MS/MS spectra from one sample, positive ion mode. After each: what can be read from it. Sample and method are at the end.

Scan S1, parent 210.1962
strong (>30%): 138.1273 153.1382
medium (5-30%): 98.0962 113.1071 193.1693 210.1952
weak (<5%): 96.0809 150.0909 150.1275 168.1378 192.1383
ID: Main product ions: 153.1382 C9H17N2+, 138.1273 C9H16N+, 113.1071 C6H13N2+, 98.0962 C6H12N+. Likely formula C12H23N3 ([M+H]+, ion C12H24N3+). Retention time: 5048 s.

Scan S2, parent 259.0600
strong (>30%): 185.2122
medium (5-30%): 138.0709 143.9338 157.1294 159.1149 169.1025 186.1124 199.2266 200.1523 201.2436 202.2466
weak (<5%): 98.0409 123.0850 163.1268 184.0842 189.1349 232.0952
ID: Not annotated. Retention time: 4992 s.

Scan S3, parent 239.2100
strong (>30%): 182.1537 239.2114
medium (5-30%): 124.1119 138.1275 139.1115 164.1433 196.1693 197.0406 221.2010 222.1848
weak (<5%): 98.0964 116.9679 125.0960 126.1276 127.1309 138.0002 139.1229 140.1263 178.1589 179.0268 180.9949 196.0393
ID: Peaks explained: 222.1848 C14H24NO+, 196.1693 C12H22NO+, 182.1537 C11H20NO+. The ion is C14H27N2O+. Retention time: 4969 s.

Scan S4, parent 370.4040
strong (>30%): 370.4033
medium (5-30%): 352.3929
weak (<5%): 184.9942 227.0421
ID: The ion is C24H52NO+. Retention time: 4998 s.

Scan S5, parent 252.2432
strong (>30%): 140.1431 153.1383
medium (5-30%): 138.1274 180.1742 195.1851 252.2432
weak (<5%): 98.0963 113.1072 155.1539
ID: Likely formula C15H29N3 ([M+H]+, ion C15H30N3+). Retention time: 4993 s.

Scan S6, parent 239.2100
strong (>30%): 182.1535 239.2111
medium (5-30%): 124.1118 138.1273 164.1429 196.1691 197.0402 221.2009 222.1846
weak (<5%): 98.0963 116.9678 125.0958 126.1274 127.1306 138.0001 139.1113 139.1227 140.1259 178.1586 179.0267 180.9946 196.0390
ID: Peaks explained: 222.1846 C14H24NO+, 221.2009 C14H25N2+, 196.1691 C12H22NO+, 182.1535 C11H20NO+, 164.1429 C11H18N+, 124.1118 C8H14N+. The ion is C14H27N2O+. Retention time: 5030 s.

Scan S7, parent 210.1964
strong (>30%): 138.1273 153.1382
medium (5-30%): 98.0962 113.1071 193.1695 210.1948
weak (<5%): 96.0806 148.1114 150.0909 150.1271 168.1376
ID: Fragments: 193.1695 C12H21N2+, 153.1382 C9H17N2+, 138.1273 C9H16N+, 113.1071 C6H13N2+, 98.0962 C6H12N+, 96.0806 C6H10N+. Likely formula C12H23N3 ([M+H]+, ion C12H24N3+). Retention time: 4980 s.

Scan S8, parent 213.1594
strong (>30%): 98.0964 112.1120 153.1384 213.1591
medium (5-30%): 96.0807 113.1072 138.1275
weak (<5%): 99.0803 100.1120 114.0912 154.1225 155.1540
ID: Likely formula C11H20N2O2 ([M+H]+, ion C11H21N2O2+). Retention time: 5021 s.

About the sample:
Species: Homo sapiens
MS platform: LTQ Orbitrap Velos
Preparation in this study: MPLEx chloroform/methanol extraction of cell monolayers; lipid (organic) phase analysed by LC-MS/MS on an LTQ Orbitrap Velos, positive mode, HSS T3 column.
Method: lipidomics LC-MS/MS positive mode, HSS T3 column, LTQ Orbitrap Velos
Material: primary human airway epithelial cells
Treatment: icMERS-CoV infection
Time: 48 h
Data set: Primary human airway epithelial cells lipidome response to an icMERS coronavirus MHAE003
